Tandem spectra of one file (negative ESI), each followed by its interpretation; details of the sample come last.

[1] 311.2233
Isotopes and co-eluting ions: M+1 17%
> mz[113.097]=12 (C7H13O- (C11H18O3 lost))
> mz[125.097]=11 (C8H13O- (C10H18O3 lost))
> mz[139.113]=12 (C9H15O- (C9H16O3 lost))
> mz[146.961]=22
> mz[171.103]=49 (C9H15O3- (C9H16O lost))
> mz[174.956]=26
> mz[193.124]=11 (C12H17O2- (C6H14O2 lost))
> mz[211.134]=26 (C12H19O3- (C6H12O lost))
> mz[293.213]=83 (C18H29O3- (H2O lost))
> mz[311.223]=100 (C18H31O4- (precursor))
Assignment: The ion is C18H31O4-. Class: Fatty Acyls. May be an in-source fragment. RT 2.6 min. CE 30.

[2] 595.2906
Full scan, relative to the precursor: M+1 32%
> mz[97.015]=7 (CH5O5-)
> mz[152.996]=88 (C3H6O5P-)
> mz[223.001]=15 (C6H8O7P-)
> mz[241.012]=40 (C6H10O8P-)
> mz[279.233]=100 (C18H31O2-)
> mz[315.048]=47 (C9H16O10P-)
> mz[415.223]=7 (C21H36O6P- (C6H12O6 lost))
> mz[431.956]=7
> mz[485.284]=8
> mz[595.290]=83 (C27H48O12P- (precursor))
Assignment: Level 3: LPI 18:2 | C27H49O12P | [M-H]-. RT 2.6 min. CE 30.

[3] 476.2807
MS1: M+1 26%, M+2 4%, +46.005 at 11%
> mz[196.038]=6 (C5H11NO5P-)
> mz[214.049]=2
> mz[279.233]=100 (C18H31O2- (C5H12NO5P lost))
> mz[476.279]=2 (C23H43NO7P- (precursor))
Assignment: Ion C23H43NO7P-, likely [M-H]- of C23H44NO7P; structure open. Class: Glycerophospholipids. RT 2.6 min. CE 30.

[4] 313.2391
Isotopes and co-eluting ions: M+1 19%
> mz[75.008]=12 (C2H3O3-)
> mz[99.081]=8 (C6H11O-)
> mz[129.092]=23 (C7H13O2- (C11H20O2 lost))
> mz[171.102]=11 (C9H15O3- (C9H18O lost))
> mz[183.139]=45 (C11H19O2- (C7H14O2 lost))
> mz[201.113]=59 (C10H17O4- (C8H16 lost))
> mz[255.233]=8 (C16H31O2- (C2H2O2 lost))
> mz[277.217]=14 (C18H29O2- (2 H2O lost))
> mz[295.228]=28 (C18H31O3- (H2O lost))
> mz[313.239]=100 (C18H33O4- (precursor))
Assignment: Ion C18H33O4-, likely [M-H]- of C18H34O4; structure open. Class: Fatty Acyls. RT 2.6 min. CE 30.

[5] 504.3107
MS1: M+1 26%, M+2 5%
> mz[224.069]=6 (C7H15NO5P-)
> mz[242.080]=2
> mz[279.233]=100 (C18H31O2-)
> mz[504.311]=3 (C25H47NO7P- (precursor))
Assignment: Ion C25H47NO7P-, likely [M-H]- of C25H48NO7P; structure open. Class: Glycerophospholipids. RT 2.6 min. CE 30.
Candidates for C25H48NO7P [M-H]-, with the chance of each: CCCCCC=CCC=CCCCCCCCC(=O)OCC(O)COP(=O)(O)OCCN(C)C (in silico): 13%; CCCCCC=CCC=CCCCCCCCC(=O)OC(CO)COP(=O)(O)OCCN(C)C: 13%; none of these: 74%

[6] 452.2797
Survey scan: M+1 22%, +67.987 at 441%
> mz[78.959]=10 (O3P-)
> mz[134.995]=5
> mz[144.036]=5
> mz[152.996]=26 (C3H6O5P-)
> mz[171.006]=25 (C3H8O6P-)
> mz[378.242]=8 (C18H37NO5P- (C3H6O2 lost))
> mz[452.278]=100 (C21H43NO7P- (precursor))
Assignment: The ion is C21H43NO7P-. Class: Glycerophospholipids. RT 2.6 min. CE 30.

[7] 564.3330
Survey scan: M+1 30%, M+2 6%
> mz[224.069]=5 (C7H15NO5P-)
> mz[242.080]=2
> mz[279.233]=100 (C18H31O2-)
> mz[504.310]=17 (C25H47NO7P- (C2H4O2 lost))
Assignment: Ion C27H51NO9P-, likely [M+HCOO]- of C26H50NO7P; structure open. Class: Glycerophospholipids. RT 2.6 min. CE 30.

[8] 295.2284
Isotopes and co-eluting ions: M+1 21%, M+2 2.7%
> mz[130.938]=3
> mz[165.991]=2
> mz[171.102]=5 (C9H15O3- (C9H16 lost))
> mz[195.139]=7 (C12H19O2- (C6H12O lost))
> mz[251.201]=7 (C16H27O2- (C2H4O lost))
> mz[251.238]=2 (C17H31O- (CO2 lost))
> mz[277.217]=26 (C18H29O2- (H2O lost))
> mz[290.165]=2
> mz[295.228]=100 (C18H31O3- (precursor))
Assignment: The ion is C18H31O3-. Class: Fatty Acyls. RT 2.7 min. CE 30.

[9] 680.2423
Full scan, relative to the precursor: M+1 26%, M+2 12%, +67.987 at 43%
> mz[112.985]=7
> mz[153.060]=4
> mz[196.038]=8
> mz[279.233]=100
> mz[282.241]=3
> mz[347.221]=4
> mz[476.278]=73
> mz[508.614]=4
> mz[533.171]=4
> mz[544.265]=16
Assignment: Not annotated. RT 2.7 min. CE 30.

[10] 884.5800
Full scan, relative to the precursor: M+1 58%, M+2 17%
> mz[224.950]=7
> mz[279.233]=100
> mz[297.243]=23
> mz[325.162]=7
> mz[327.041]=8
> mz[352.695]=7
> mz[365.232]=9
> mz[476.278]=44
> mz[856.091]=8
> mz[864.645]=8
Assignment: No confident match or formula. RT 2.7 min. CE 30.

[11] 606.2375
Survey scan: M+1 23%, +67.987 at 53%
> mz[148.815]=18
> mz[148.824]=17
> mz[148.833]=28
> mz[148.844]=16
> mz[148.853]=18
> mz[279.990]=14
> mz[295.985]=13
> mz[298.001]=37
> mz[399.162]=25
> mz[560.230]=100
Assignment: No annotation. RT 2.7 min. CE 30.

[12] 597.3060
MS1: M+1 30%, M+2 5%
> mz[78.959]=3
> mz[152.996]=92 (C3H6O5P-)
> mz[223.001]=9 (C6H8O7P-)
> mz[241.012]=45 (C6H10O8P-)
> mz[281.249]=100 (C18H33O2-)
> mz[315.049]=43 (C9H16O10P-)
> mz[333.059]=3
> mz[417.240]=6 (C21H38O6P- (C6H12O6 lost))
> mz[485.283]=67
> mz[597.304]=93 (C27H50O12P- (precursor))
Assignment: Fragments are those of a lysophosphatidylinositol. Mass fits LPI 18:1, C27H51O12P, as [M-H]-. RT 2.7 min. CE 30.

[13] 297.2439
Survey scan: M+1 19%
> mz[127.112]=1 (C8H15O- (C10H18O2 lost))
> mz[155.108]=3 (C9H15O2- (C9H18O lost))
> mz[157.087]=2 (C8H13O3- (C10H20 lost))
> mz[169.123]=1 (C10H17O2- (C8H16O lost))
> mz[171.102]=4 (C9H15O3- (C9H18 lost))
> mz[183.139]=3 (C11H19O2- (C7H14O lost))
> mz[197.155]=2 (C12H21O2- (C6H12O lost))
> mz[279.233]=13 (C18H31O2- (H2O lost))
> mz[295.228]=3
> mz[297.243]=100 (C18H33O3- (precursor))
Assignment: The ion is C18H33O3-. Class: Fatty Acyls. May be an in-source fragment. RT 2.7 min. CE 30.

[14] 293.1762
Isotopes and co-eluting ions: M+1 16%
> mz[89.024]=2
> mz[113.097]=2
> mz[192.115]=5
> mz[218.095]=4
> mz[220.147]=48 (C14H20O2-•)
> mz[221.155]=100 (C14H21O2- (C3H4O2 lost))
> mz[236.105]=62 (C13H16O4-•)
> mz[249.222]=3
> mz[293.179]=3 (C17H25O4- (precursor))
Assignment: Precursor ion composition C17H25O4-; no structure assigned. RT 2.7 min. CE 30.

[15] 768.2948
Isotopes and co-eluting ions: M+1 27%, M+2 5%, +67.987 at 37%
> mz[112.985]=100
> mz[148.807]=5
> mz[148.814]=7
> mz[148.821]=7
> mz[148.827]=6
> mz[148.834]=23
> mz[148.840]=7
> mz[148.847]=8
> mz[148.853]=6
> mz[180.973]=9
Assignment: No annotation. RT 2.7 min. CE 30.

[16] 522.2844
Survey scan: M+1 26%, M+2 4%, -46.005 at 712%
> mz[152.996]=100 (C3H6O5P-)
> mz[171.006]=5 (C3H8O6P-)
> mz[435.252]=25 (C21H40O7P- (C3H5NO2 lost))
Assignment: The ion is C24H45NO9P-. Class: Glycerophospholipids. RT 2.7 min. CE 30.

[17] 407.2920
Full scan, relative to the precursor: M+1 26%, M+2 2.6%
> mz[109.041]=7 (C5H5N2O-)
> mz[127.051]=99 (C5H7N2O2-)
> mz[128.035]=13 (C5H6NO3-)
> mz[145.062]=100 (C5H9N2O3-)
> mz[278.249]=6 (C18H32NO- (C5H7NO3 lost))
> mz[339.200]=16
> mz[345.291]=79 (C22H37N2O- (CH2O3 lost))
> mz[363.302]=7 (C22H39N2O2- (CO2 lost))
> mz[389.280]=7 (C23H37N2O3- (H2O lost))
> mz[407.292]=65 (C23H39N2O4- (precursor))
Assignment: Ion C23H39N2O4-, likely [M-H]- of C23H40N2O4; structure open. Class: Carboxylic acids and derivatives. RT 2.7 min. CE 30.

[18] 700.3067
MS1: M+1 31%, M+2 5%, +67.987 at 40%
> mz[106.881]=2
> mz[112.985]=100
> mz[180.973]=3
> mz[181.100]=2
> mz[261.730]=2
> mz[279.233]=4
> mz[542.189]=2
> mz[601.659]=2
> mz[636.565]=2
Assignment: Unassigned. RT 2.7 min. CE 30.

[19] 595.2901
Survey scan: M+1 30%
> mz[152.996]=82 (C3H6O5P-)
> mz[223.001]=10 (C6H8O7P-)
> mz[240.938]=9 (C4H2O10P-)
> mz[241.012]=24 (C6H10O8P-)
> mz[279.233]=100 (C18H31O2-)
> mz[297.243]=11 (C18H33O3-)
> mz[315.049]=34 (C9H16O10P-)
> mz[404.268]=9
> mz[485.284]=18
> mz[595.290]=63 (C27H48O12P- (precursor))
Assignment: LPI 18:2, C27H49O12P, [M-H]-; lysophosphatidylinositol by its class-specific fragments. RT 2.7 min. CE 30.

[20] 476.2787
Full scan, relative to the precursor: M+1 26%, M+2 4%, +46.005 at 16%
> mz[196.038]=5 (C5H11NO5P-)
> mz[214.049]=2
> mz[279.233]=100 (C18H31O2- (C5H12NO5P lost))
> mz[476.279]=2 (C23H43NO7P- (precursor))
Assignment: Ion C23H43NO7P-, likely [M-H]- of C23H44NO7P; structure open. Class: Glycerophospholipids. RT 2.7 min. CE 30.

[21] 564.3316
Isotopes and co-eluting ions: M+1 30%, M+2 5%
> mz[224.069]=4
> mz[242.080]=3
> mz[279.233]=100 (C18H31O2-)
> mz[504.310]=14 (C25H47NO7P- (C2H4O2 lost))
Assignment: Ion C27H51NO9P-, likely [M+HCOO]- of C26H50NO7P; structure open. Class: Glycerophospholipids. RT 2.8 min. CE 30.

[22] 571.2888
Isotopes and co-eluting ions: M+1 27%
> mz[98.936]=18
> mz[152.996]=73 (C3H6O5P-)
> mz[223.001]=24 (C6H8O7P-)
> mz[241.012]=35 (C6H10O8P-)
> mz[255.233]=86 (C16H31O2-)
> mz[267.931]=19
> mz[315.049]=61 (C9H16O10P-)
> mz[412.041]=21
> mz[486.285]=34 (C25H42O9-•)
> mz[571.290]=100 (C25H48O12P- (precursor))
Assignment: Lipid: LPI 16:0 (C25H49O12P, [M-H]-). Branching and the place of the chain on the backbone are not determined. RT 2.8 min. CE 30.

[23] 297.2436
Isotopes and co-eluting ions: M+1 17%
> mz[155.108]=6 (C9H15O2- (C9H18O lost))
> mz[157.087]=1 (C8H13O3- (C10H20 lost))
> mz[169.123]=1 (C10H17O2- (C8H16O lost))
> mz[171.102]=5 (C9H15O3- (C9H18 lost))
> mz[183.139]=2 (C11H19O2- (C7H14O lost))
> mz[197.154]=1 (C12H21O2- (C6H12O lost))
> mz[251.240]=1
> mz[279.233]=13 (C18H31O2- (H2O lost))
> mz[295.228]=3
> mz[297.243]=100 (C18H33O3- (precursor))
Assignment: The ion is C18H33O3-. Class: Fatty Acyls. RT 2.8 min. CE 30.

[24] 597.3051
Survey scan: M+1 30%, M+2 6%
> mz[78.959]=4
> mz[152.996]=77 (C3H6O5P-)
> mz[223.001]=10 (C6H8O7P-)
> mz[241.012]=37 (C6H10O8P-)
> mz[281.249]=84 (C18H33O2-)
> mz[315.049]=37 (C9H16O10P-)
> mz[333.059]=3
> mz[417.241]=4
> mz[485.283]=100
> mz[597.305]=70 (C27H50O12P- (precursor))
Assignment: [M-H]- of LPI 18:1, C27H51O12P (rule-based lipid annotation). RT 2.8 min. CE 30.

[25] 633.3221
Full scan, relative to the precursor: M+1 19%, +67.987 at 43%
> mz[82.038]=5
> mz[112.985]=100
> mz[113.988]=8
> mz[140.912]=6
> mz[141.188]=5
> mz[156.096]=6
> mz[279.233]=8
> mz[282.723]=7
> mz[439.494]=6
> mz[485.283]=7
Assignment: Unassigned. RT 2.8 min. CE 30.

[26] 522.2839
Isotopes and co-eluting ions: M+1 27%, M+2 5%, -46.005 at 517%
> mz[78.959]=3
> mz[152.996]=100 (C3H6O5P-)
> mz[171.006]=5 (C3H8O6P-)
> mz[435.252]=26 (C21H40O7P- (C3H5NO2 lost))
Assignment: The ion is C24H45NO9P-. Class: Glycerophospholipids. RT 2.8 min. CE 30.

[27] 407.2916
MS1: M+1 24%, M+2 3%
> mz[101.072]=7 (C4H9N2O-)
> mz[109.041]=10 (C5H5N2O-)
> mz[127.051]=95 (C5H7N2O2-)
> mz[128.035]=13 (C5H6NO3-)
> mz[145.062]=100 (C5H9N2O3-)
> mz[278.248]=8 (C18H32NO- (C5H7NO3 lost))
> mz[339.200]=48
> mz[345.291]=82 (C22H37N2O- (CH2O3 lost))
> mz[389.280]=9 (C23H37N2O3- (H2O lost))
> mz[407.292]=59 (C23H39N2O4- (precursor))
Assignment: Ion C23H39N2O4-, likely [M-H]- of C23H40N2O4; structure open. Class: Carboxylic acids and derivatives. RT 2.8 min. CE 30.

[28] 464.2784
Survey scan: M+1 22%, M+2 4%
> mz[128.999]=3
> mz[154.108]=2
> mz[196.038]=4 (C5H11NO5P-)
> mz[267.233]=100 (C17H31O2- (C5H12NO5P lost))
> mz[414.469]=3
Assignment: lysophosphatidylethanolamine; LPE 17:1; C22H44NO7P; [M-H]-. RT 2.8 min. CE 30.

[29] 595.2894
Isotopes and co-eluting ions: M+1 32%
> mz[119.020]=13
> mz[152.996]=100 (C3H6O5P-)
> mz[223.002]=17 (C6H8O7P-)
> mz[241.012]=36 (C6H10O8P-)
> mz[279.234]=87 (C18H31O2-)
> mz[315.049]=44 (C9H16O10P-)
> mz[445.268]=14
> mz[465.286]=13 (C26H41O7- (CH7O5P lost))
> mz[485.283]=28
> mz[595.289]=53 (C27H48O12P- (precursor))
Assignment: Fragments are those of a lysophosphatidylinositol. Mass fits LPI 18:2, C27H49O12P, as [M-H]-. RT 2.8 min. CE 30.

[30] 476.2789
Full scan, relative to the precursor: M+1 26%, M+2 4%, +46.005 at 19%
> mz[196.038]=4
> mz[214.049]=2
> mz[279.233]=100 (C18H31O2- (C5H12NO5P lost))
Assignment: Ion C23H43NO7P-, likely [M-H]- of C23H44NO7P; structure open. Class: Glycerophospholipids. RT 2.9 min. CE 30.

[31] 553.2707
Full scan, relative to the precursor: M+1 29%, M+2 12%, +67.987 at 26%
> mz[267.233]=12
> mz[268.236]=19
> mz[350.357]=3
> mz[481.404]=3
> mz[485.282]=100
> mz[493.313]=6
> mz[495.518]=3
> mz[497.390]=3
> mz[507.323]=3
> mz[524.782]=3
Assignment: No annotation. RT 2.9 min. CE 30.

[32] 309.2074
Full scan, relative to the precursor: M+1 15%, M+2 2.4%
> mz[137.097]=36 (C9H13O- (C9H16O3 lost))
> mz[152.084]=44 (C9H12O2-•)
> mz[155.107]=39 (C9H15O2- (C9H14O2 lost))
> mz[171.103]=65 (C9H15O3- (C9H14O lost))
> mz[209.118]=53 (C12H17O3- (C6H12O lost))
> mz[209.155]=36 (C13H21O2- (C5H8O2 lost))
> mz[291.196]=100 (C18H27O3- (H2O lost))
> mz[303.184]=28
Assignment: The ion is C18H29O4-. RT 2.9 min. CE 30.

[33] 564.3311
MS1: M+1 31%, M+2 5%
> mz[224.069]=4
> mz[242.080]=2
> mz[279.233]=100 (C18H31O2-)
> mz[504.310]=14 (C25H47NO7P- (C2H4O2 lost))
Assignment: Ion C27H51NO9P-, likely [M+HCOO]- of C26H50NO7P; structure open. Class: Glycerophospholipids. RT 2.9 min. CE 30.

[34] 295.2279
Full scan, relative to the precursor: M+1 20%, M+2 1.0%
> mz[155.144]=3 (C10H19O- (C8H12O2 lost))
> mz[158.978]=6
> mz[171.102]=7 (C9H15O3- (C9H16 lost))
> mz[195.140]=5 (C12H19O2- (C6H12O lost))
> mz[233.226]=2 (C17H29- (CH2O3 lost))
> mz[251.203]=4 (C16H27O2- (C2H4O lost))
> mz[251.238]=4 (C17H31O- (CO2 lost))
> mz[254.080]=3
> mz[277.217]=30 (C18H29O2- (H2O lost))
> mz[295.228]=100 (C18H31O3- (precursor))
Assignment: The ion is C18H31O3-. Class: Fatty Acyls. RT 2.9 min. CE 30.

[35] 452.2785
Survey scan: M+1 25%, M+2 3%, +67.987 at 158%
> mz[152.995]=3
> mz[214.048]=3
> mz[255.233]=100 (C16H31O2- (C5H12NO5P lost))
> mz[452.279]=6 (C21H43NO7P- (precursor))
Assignment: lysophosphatidylethanolamine; LPE 16:0; C21H44NO7P; [M-H]-. RT 2.9 min. CE 30.

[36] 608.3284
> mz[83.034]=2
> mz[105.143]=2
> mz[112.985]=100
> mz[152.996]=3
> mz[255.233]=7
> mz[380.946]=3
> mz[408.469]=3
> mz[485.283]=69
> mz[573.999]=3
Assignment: No confident match or formula. RT 2.9 min. CE 30.

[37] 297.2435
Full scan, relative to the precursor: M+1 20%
> mz[85.922]=1
> mz[149.943]=1
> mz[155.107]=4 (C9H15O2- (C9H18O lost))
> mz[157.086]=1 (C8H13O3- (C10H20 lost))
> mz[171.102]=4 (C9H15O3- (C9H18 lost))
> mz[183.139]=3 (C11H19O2- (C7H14O lost))
> mz[197.154]=3 (C12H21O2- (C6H12O lost))
> mz[279.233]=14 (C18H31O2- (H2O lost))
> mz[295.228]=2
> mz[297.243]=100 (C18H33O3- (precursor))
Assignment: The ion is C18H33O3-. Class: Fatty Acyls. RT 2.9 min. CE 30.

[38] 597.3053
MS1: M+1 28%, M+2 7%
> mz[78.959]=5 (O3P-)
> mz[152.996]=89 (C3H6O5P-)
> mz[171.006]=4 (C3H8O6P-)
> mz[223.001]=13 (C6H8O7P-)
> mz[241.012]=43 (C6H10O8P-)
> mz[281.249]=100 (C18H33O2-)
> mz[315.048]=40 (C9H16O10P-)
> mz[417.242]=3
> mz[485.283]=91
> mz[597.304]=87 (C27H50O12P- (precursor))
Assignment: LPI 18:1, C27H51O12P, [M-H]-; lysophosphatidylinositol by its class-specific fragments. RT 2.9 min. CE 30.

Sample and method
Sample origin: Helicoverpa armigera
Mass spectrometer: Thermo Fusion Tribrid Orbitrap
Study design: Helicoverpa armigera larvae were fed an artificial diet with or without a recombinant Capsicum annuum protease inhibitor (rCanPI-7). Whole larvae were sampled at early, mid and late response times for lipidomics to study metabolic and lipid adaptation to dietary protease inhibitor stress.
Method: negative mode
Medium: artificial diet
Time: late response (48 h)
Material: whole larvae
Treatment: artificial diet (control)
Title: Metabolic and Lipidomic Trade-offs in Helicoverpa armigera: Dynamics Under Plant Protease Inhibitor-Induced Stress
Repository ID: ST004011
